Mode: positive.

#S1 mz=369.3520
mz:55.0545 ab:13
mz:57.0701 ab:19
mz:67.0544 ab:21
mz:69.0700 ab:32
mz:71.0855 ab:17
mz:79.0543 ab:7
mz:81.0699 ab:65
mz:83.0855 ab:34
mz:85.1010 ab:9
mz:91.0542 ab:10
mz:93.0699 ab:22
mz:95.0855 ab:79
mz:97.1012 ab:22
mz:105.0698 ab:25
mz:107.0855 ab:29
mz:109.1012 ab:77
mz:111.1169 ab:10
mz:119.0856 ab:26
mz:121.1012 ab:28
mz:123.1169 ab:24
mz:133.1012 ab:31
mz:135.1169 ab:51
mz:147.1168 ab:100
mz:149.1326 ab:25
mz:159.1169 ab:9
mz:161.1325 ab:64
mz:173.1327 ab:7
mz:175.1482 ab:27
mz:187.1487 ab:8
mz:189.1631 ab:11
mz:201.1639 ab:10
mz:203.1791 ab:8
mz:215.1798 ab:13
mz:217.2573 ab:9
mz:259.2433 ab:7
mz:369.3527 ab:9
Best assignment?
Composition C27H45+; not identified further. Class: Steroids and steroid derivatives. Estimated probability 1.00. Elutes at 2.5 min.
Assigned peaks: 369.3527 = precursor; 215.1798 = C16H23+ loss of C11H22; 203.1791 = C15H23+ loss of C12H22; 201.1639 = C15H21+ loss of C12H24; 189.1631 = C14H21+ loss of C13H24; 187.1487 = C14H19+ loss of C13H26; 175.1482 = C13H19+ loss of C14H26; 173.1327 = C13H17+ loss of C14H28; 161.1325 = C12H17+; 159.1169 = C12H15+; 149.1326 = C11H17+; 147.1168 = C11H15+; 135.1169 = C10H15+; 133.1012 = C10H13+; 123.1169 = C9H15+; 121.1012 = C9H13+; 119.0856 = C9H11+; 111.1169 = C8H15+; 109.1012 = C8H13+; 107.0855 = C8H11+; 105.0698 = C8H9+; 97.1012 = C7H13+; 95.0855 = C7H11+; 93.0699 = C7H9+; 91.0542 = C7H7+; 85.1010 = C6H13+; 83.0855 = C6H11+; 81.0699 = C6H9+; 79.0543 = C6H7+; 71.0855 = C5H11+; 69.0700 = C5H9+; 67.0544 = C5H7+; 57.0701 = C4H9+; 55.0545 = C4H7+

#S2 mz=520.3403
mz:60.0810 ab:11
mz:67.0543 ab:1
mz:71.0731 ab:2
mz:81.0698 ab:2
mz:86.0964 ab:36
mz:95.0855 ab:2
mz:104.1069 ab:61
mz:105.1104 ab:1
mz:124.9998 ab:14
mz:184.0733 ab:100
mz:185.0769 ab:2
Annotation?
LPC 18:2, C26H50NO7P, [M+H]+; lysophosphatidylcholine by its class-specific fragments. Elutes at 2.8 min.
Assigned peaks: 184.0733 = C5H15NO4P+; 124.9998 = C2H6O4P+; 104.1069 = C5H14NO+; 86.0964 = C5H12N+; 60.0810 = C3H10N+

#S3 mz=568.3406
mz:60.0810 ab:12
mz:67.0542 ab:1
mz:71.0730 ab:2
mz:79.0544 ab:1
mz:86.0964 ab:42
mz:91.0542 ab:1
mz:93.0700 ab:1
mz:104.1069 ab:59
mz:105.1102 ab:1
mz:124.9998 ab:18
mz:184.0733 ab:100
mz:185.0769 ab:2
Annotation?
Lipid: LPC 22:6 (C30H50NO7P, [M+H]+). The chain is known only by its carbons and double bonds. Elutes at 2.8 min.
Assigned peaks: 184.0733 = C5H15NO4P+; 124.9998 = C2H6O4P+; 104.1069 = C5H14NO+; 86.0964 = C5H12N+; 60.0810 = C3H10N+

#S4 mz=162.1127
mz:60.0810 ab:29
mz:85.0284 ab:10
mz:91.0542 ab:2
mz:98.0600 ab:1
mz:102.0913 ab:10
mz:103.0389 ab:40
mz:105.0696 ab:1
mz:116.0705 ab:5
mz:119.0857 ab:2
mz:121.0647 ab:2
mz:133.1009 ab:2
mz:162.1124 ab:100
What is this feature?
Composition C7H16NO3+; not identified further. Estimated probability 1.00. Elutes at 9.4 min.
Assigned peaks: 162.1124 = precursor; 116.0705 = C5H10NO2+ loss of C2H6O; 103.0389 = C4H7O3+ loss of C3H9N; 102.0913 = C5H12NO+ loss of C2H4O2; 91.0542 = C7H7+ loss of H9NO3; 85.0284 = C4H5O2+ loss of C3H11NO; 60.0810 = C3H10N+ loss of C4H6O3

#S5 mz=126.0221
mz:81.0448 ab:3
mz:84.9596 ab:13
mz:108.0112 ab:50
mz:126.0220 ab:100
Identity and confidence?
C2H8NO3S+; most likely C2H7NO3S as [M+H]+. No structure assigned. Estimated probability 0.98. Elutes at 9.4 min.
Candidates for C2H7NO3S [M+H]+, with the chance of each: Taurine, NCCS(=O)(=O)O, p=0.44; none of these, p=0.56
Assigned peaks: 126.0220 = precursor; 108.0112 = C2H6NO2S+ loss of H2O

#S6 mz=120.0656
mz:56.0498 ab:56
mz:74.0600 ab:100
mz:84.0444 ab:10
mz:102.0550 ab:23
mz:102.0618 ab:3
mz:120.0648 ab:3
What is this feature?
C4H10NO3+; most likely C4H9NO3 as [M+H]+. No structure assigned. Class: Carboxylic acids and derivatives. Estimated probability 1.00. Elutes at 9.9 min.
Candidates for C4H9NO3 [M+H]+, with the chance of each: threonine, CC(O)C(N)C(=O)O, p=0.16; none of these, p=0.84
Assigned peaks: 120.0648 = precursor; 102.0550 = C4H8NO2+ loss of H2O; 84.0444 = C4H6NO+ loss of 2 H2O; 74.0600 = C3H8NO+ loss of CH2O2; 56.0498 = C3H6N+ loss of CH2O2 + H2O

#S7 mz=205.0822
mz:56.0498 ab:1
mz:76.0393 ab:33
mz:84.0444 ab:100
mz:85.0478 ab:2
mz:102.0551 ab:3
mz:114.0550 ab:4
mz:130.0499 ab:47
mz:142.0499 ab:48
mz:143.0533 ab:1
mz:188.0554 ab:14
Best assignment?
[M+H]+, C7H12N2O5, NC(CCC(=O)NCC(=O)O)C(=O)O, Glutamylglycine [level 2]. Belongs to Organic acids and derivatives > Carboxylic acids and derivatives. Elutes at 10.1 min.
Assigned peaks: 188.0554 = C7H10NO5+ loss of NH3; 142.0499 = C6H8NO3+ loss of CH5NO2; 130.0499 = C5H8NO3+ loss of C2H5NO2; 114.0550 = C5H8NO2+ loss of C2H5NO3; 102.0551 = C4H8NO2+ loss of C3H5NO3; 84.0444 = C4H6NO+ loss of C3H7NO4; 76.0393 = C2H6NO2+ loss of C5H7NO3; 56.0498 = C3H6N+ loss of C4H7NO5

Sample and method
Species: Mus musculus
Preparation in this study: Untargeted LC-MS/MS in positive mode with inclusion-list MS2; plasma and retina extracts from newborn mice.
Method: positive mode LC-MS/MS
Dataset: MetaboLights MTBLS856 - GNPS Serine and 1-carbon metabolism are required for HIF-mediated protection against retinopathy of prematurity.
